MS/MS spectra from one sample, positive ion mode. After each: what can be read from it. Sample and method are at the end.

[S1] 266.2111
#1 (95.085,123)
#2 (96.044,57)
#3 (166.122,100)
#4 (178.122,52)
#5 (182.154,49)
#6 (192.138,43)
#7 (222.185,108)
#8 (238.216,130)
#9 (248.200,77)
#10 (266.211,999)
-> Composition C16H28NO2+; not identified further. tR 422 s.
Assigned peaks: 266.211 = precursor; 248.200 = C16H26NO+; 238.216 = C15H28NO+; 222.185 = C14H24NO+; 192.138 = C12H18NO+; 182.154 = C11H20NO+; 178.122 = C11H16NO+; 166.122 = C10H16NO+; 96.044 = C5H6NO+; 95.085 = C7H11+

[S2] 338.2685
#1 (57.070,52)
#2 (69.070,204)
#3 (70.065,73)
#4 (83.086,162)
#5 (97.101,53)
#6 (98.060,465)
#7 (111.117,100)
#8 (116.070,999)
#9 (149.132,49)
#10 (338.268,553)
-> Level 3: related to FA 15:1 amide of glutamic acid, with -O2 (-31.9898 Da). Ion C20H36NO3+, neutral C20H35NO3. Treat the relationship as a lead only. tR 423 s.
Assigned peaks: 338.268 = precursor; 149.132 = C11H17+; 116.070 = C5H10NO2+; 111.117 = C8H15+; 98.060 = C5H8NO+; 97.101 = C7H13+; 83.086 = C6H11+; 70.065 = C4H8N+; 69.070 = C5H9+; 57.070 = C4H9+

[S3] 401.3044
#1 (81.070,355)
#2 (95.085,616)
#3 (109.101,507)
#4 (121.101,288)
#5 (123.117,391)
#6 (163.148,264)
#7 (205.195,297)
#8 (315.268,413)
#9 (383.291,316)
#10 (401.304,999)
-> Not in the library, but it fragments like Alpha-Boswellic acid (CC1(C)CCC2(C)CCC3(C)C(=CCC4C5(C)CCC(O)C(C)(C(=O)O)C5CCC43C)C2C1) offset by -56.0626 = -C4H8. Likely C26H40O3, observed as [M+H]+. The scaffold is a hypothesis. tR 423 s.
Assigned peaks: 401.304 = precursor; 205.195 = C15H25+; 163.148 = C12H19+; 109.101 = C8H13+; 95.085 = C7H11+; 81.070 = C6H9+

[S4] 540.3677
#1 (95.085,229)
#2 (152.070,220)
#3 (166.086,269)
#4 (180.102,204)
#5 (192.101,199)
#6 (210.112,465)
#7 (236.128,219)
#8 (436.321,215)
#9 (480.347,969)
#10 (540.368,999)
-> Composition C33H50NO5+; not identified further. tR 423 s.
Assigned peaks: 540.368 = precursor; 480.347 = C31H46NO3+; 436.321 = C29H42NO2+; 236.128 = C13H18NO3+; 210.112 = C11H16NO3+; 192.101 = C11H14NO2+; 180.102 = C10H14NO2+; 166.086 = C9H12NO2+; 152.070 = C8H10NO2+; 95.085 = C7H11+

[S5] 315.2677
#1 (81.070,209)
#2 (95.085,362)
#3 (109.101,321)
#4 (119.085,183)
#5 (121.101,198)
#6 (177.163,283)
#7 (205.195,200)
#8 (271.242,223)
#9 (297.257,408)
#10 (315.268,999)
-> Composition C22H35O+; not identified further. Class: Steroids and steroid derivatives. Co-elutes with S3, which gives this ion as a fragment: possibly formed in the source. tR 424 s.
Assigned peaks: 315.268 = precursor; 297.257 = C22H33+; 271.242 = C20H31+; 205.195 = C15H25+; 177.163 = C13H21+; 119.085 = C9H11+; 109.101 = C8H13+; 95.085 = C7H11+; 81.070 = C6H9+

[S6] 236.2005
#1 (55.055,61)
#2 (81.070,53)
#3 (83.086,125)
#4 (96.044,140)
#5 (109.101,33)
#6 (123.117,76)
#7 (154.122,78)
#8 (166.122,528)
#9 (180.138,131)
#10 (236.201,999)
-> C15H26NO+; most likely C15H25NO as [M+H]+. No structure assigned. tR 424 s.
Assigned peaks: 236.201 = precursor; 180.138 = C11H18NO+; 166.122 = C10H16NO+; 154.122 = C9H16NO+; 109.101 = C8H13+; 96.044 = C5H6NO+; 83.086 = C6H11+; 81.070 = C6H9+; 55.055 = C4H7+

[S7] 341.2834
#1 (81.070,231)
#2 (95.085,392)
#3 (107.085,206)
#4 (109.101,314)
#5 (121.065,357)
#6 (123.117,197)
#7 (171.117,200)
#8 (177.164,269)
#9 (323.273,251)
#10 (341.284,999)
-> Composition C24H37O+; not identified further. tR 425 s.
Assigned peaks: 341.284 = precursor; 323.273 = C24H35+; 177.164 = C13H21+; 171.117 = C13H15+; 121.065 = C8H9O+; 109.101 = C8H13+; 107.085 = C8H11+; 95.085 = C7H11+; 81.070 = C6H9+

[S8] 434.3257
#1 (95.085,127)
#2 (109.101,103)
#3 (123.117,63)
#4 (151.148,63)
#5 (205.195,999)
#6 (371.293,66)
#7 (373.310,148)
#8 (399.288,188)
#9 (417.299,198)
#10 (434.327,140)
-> Composition C26H44NO4+; not identified further. tR 425 s.
Assigned peaks: 434.327 = precursor; 417.299 = C26H41O4+; 399.288 = C26H39O3+; 373.310 = C25H41O2+; 371.293 = C25H39O2+; 205.195 = C15H25+; 151.148 = C11H19+; 109.101 = C8H13+; 95.085 = C7H11+

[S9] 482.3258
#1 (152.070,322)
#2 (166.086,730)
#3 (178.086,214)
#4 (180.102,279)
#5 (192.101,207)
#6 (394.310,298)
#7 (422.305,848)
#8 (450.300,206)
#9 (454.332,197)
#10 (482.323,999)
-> Unknown. tR 425 s.

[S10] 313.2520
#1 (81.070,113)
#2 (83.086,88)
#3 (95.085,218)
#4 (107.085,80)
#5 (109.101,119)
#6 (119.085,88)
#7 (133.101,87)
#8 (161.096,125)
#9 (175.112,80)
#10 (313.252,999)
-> Composition C22H33O+; not identified further. tR 426 s.
Assigned peaks: 313.252 = precursor; 175.112 = C12H15O+; 161.096 = C11H13O+; 119.085 = C9H11+; 109.101 = C8H13+; 107.085 = C8H11+; 95.085 = C7H11+; 83.086 = C6H11+; 81.070 = C6H9+

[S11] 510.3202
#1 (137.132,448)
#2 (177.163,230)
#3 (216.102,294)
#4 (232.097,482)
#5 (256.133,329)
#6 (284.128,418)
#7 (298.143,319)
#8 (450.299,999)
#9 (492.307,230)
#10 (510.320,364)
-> Level 4: C31H44NO5+. tR 427 s.
Assigned peaks: 510.320 = precursor; 450.299 = C29H40NO3+; 298.143 = C18H20NO3+; 284.128 = C17H18NO3+; 256.133 = C16H18NO2+; 232.097 = C13H14NO3+; 216.102 = C13H14NO2+; 177.163 = C13H21+; 137.132 = C10H17+

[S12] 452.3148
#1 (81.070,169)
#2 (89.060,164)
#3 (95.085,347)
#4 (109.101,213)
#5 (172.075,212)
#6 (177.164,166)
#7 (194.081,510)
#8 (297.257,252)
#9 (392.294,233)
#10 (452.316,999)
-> Composition C29H42NO3+; not identified further. tR 427 s.
Assigned peaks: 452.316 = precursor; 392.294 = C27H38NO+; 297.257 = C22H33+; 194.081 = C10H12NO3+; 177.164 = C13H21+; 172.075 = C11H10NO+; 109.101 = C8H13+; 95.085 = C7H11+; 81.070 = C6H9+

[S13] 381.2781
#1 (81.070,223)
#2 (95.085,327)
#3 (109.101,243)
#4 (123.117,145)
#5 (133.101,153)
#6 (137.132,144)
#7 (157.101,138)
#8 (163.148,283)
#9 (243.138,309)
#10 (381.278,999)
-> Composition C26H37O2+; not identified further. tR 428 s.
Assigned peaks: 381.278 = precursor; 243.138 = C16H19O2+; 163.148 = C12H19+; 157.101 = C12H13+; 137.132 = C10H17+; 109.101 = C8H13+; 95.085 = C7H11+; 81.070 = C6H9+

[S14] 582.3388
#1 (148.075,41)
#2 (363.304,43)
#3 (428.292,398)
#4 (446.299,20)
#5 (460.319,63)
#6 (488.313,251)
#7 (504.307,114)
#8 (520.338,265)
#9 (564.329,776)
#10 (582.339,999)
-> C32H49NNaO7+; most likely C32H49NO7 as [M+Na]+. No structure assigned. This ion alone may not settle the call. tR 428 s.
Assigned peaks: 582.339 = precursor; 564.329 = C32H47NNaO6+; 520.338 = C31H47NNaO4+; 504.307 = C30H43NNaO4+; 488.313 = C30H43NNaO3+; 428.292 = C28H39NNaO+; 363.304 = C27H39+; 148.075 = C9H10NO+

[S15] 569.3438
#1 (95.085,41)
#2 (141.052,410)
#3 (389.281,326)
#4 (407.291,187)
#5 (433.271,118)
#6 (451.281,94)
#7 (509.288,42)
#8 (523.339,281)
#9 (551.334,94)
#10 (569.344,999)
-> C32H50NaO7+; most likely C32H50O7 as [M+Na]+. No structure assigned. tR 429 s.
Assigned peaks: 569.344 = precursor; 551.334 = C32H48NaO6+; 523.339 = C31H48NaO5+; 509.288 = C29H42NaO6+; 451.281 = C27H40NaO4+; 433.271 = C27H38NaO3+; 407.291 = C26H40NaO2+; 389.281 = C26H38NaO+; 141.052 = C5H10NaO3+; 95.085 = C7H11+

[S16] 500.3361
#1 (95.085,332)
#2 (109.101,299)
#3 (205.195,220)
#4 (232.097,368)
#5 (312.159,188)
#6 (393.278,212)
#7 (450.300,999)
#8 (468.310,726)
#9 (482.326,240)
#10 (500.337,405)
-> Composition C30H46NO5+; not identified further. tR 429 s.
Assigned peaks: 500.337 = precursor; 482.326 = C30H44NO4+; 468.310 = C29H42NO4+; 450.300 = C29H40NO3+; 393.278 = C27H37O2+; 312.159 = C19H22NO3+; 232.097 = C13H14NO3+; 205.195 = C15H25+; 109.101 = C8H13+; 95.085 = C7H11+

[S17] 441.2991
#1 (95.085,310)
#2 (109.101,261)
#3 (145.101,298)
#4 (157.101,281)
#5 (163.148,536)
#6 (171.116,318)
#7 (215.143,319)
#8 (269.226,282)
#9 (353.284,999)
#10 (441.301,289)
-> Composition C28H41O4+; not identified further. tR 429 s.
Assigned peaks: 441.301 = precursor; 353.284 = C25H37O+; 269.226 = C20H29+; 215.143 = C15H19O+; 171.116 = C13H15+; 163.148 = C12H19+; 157.101 = C12H13+; 145.101 = C11H13+; 109.101 = C8H13+; 95.085 = C7H11+

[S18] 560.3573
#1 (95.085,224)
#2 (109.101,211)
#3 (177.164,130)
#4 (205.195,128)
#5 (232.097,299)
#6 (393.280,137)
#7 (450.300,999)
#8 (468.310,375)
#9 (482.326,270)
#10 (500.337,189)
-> C32H50NO7+; most likely C32H49NO7 as [M+H]+. No structure assigned. tR 430 s.
Assigned peaks: 500.337 = C30H46NO5+; 482.326 = C30H44NO4+; 468.310 = C29H42NO4+; 450.300 = C29H40NO3+; 232.097 = C13H14NO3+; 205.195 = C15H25+; 177.164 = C13H21+; 109.101 = C8H13+; 95.085 = C7H11+

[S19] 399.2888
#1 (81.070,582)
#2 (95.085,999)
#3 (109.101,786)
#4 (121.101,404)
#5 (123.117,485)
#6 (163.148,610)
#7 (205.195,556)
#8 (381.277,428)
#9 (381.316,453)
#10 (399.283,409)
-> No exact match. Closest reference: enoxolone, CC1(C(=O)O)CCC2(C)CCC3(C)C(=CC(=O)C4C5(C)CCC(O)C(C)(C)C5CCC43C)C2C1 ([M+H-H2O]+ 453.3363), shifted by -54.0470 (-C4H6). Ion formula C26H39O3+. The link is tentative. tR 430 s.
Assigned peaks: 381.277 = C26H37O2+; 163.148 = C12H19+; 109.101 = C8H13+; 95.085 = C7H11+; 81.070 = C6H9+

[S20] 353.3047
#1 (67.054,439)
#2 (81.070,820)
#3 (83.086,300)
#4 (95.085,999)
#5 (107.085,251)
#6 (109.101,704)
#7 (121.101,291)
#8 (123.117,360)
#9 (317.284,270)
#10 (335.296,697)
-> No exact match. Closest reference: FA 18:1 ([M+H]+ 283.2632), shifted by +70.0419 (+C4H6O). Ion C22H41O3+, neutral C22H40O3. The scaffold is a hypothesis. tR 431 s.
Assigned peaks: 317.284 = C22H37O+; 109.101 = C8H13+; 107.085 = C8H11+; 95.085 = C7H11+; 83.086 = C6H11+; 81.070 = C6H9+; 67.054 = C5H7+

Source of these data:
Source given for the study: environmental samples
MS platform: Q Exactive
Run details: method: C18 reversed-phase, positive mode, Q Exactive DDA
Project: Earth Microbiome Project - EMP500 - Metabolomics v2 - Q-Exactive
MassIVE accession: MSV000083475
